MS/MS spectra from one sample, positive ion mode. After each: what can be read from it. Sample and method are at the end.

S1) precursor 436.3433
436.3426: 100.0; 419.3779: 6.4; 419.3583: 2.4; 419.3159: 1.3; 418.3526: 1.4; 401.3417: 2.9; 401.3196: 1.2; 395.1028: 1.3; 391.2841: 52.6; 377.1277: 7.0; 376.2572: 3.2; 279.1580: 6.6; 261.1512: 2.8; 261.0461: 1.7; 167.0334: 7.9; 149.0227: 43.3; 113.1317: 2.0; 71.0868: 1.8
C26H46NO4+; most likely C26H42O4 as [M+NH4]+. No structure assigned. Elutes at 3.4 min.
Assigned peaks: 436.3426 = C26H46NO4+ (precursor) | 391.2841 = C24H39O4+ loss of C2H7N | 279.1580 = C16H23O4+ | 167.0334 = C8H7O4+ | 149.0227 = C8H5O3+

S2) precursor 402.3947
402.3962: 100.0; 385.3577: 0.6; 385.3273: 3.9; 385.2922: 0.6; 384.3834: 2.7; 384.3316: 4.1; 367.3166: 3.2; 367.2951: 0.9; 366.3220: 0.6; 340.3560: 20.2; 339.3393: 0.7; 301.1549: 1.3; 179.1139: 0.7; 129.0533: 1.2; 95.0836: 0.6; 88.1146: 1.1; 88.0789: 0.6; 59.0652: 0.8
C24H52NO3+; most likely C24H51NO3 as [M+H]+. No structure assigned. Elutes at 3.4 min.
Assigned peaks: 402.3962 = C24H52NO3+ (precursor) | 384.3834 = C24H50NO2+ loss of H2O | 340.3560 = C22H46NO+ loss of C2H6O2
Candidates for C24H51NO3 [M+H]+, with the chance of each: 2-[2-(2-hydroxyethoxy)ethyl-octadecylamino]ethanol, CCCCCCCCCCCCCCCCCCN(CCO)CCOCCO 0.28 | something else 0.72

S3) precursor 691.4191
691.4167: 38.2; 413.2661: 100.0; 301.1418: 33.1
The ion is C40H60NaO8+. Elutes at 3.4 min.
Assigned peaks: 691.4167 = C40H60NaO8+ (precursor) | 413.2661 = C24H38NaO4+

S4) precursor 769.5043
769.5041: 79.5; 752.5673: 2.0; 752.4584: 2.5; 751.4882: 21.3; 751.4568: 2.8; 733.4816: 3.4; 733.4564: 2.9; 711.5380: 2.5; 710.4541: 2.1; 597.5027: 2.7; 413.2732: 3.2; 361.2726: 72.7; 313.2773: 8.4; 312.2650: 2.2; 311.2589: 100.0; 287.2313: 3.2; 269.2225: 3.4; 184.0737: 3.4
C42H74O10P+; most likely C42H73O10P as [M+H]+. No structure assigned. Elutes at 4.7 min.
Assigned peaks: 769.5041 = C42H74O10P+ (precursor) | 751.4882 = C42H72O9P+ loss of H2O | 361.2726 = C23H37O3+ | 311.2589 = C19H35O3+

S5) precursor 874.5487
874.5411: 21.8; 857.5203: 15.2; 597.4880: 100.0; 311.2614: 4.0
C45H81NO13P+; most likely C45H77O13P as [M+NH4]+. No structure assigned. Class: Glycerophospholipids. Elutes at 4.8 min.
Assigned peaks: 874.5411 = C45H81NO13P+ (precursor) | 857.5203 = C45H78O13P+ loss of NH3

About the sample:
Source: Mus musculus
Sample: genotype: RAGE knockout; method: QTOF positive mode; material: macrophages; treatment: adipocyte conditioned medium, BSA
Project: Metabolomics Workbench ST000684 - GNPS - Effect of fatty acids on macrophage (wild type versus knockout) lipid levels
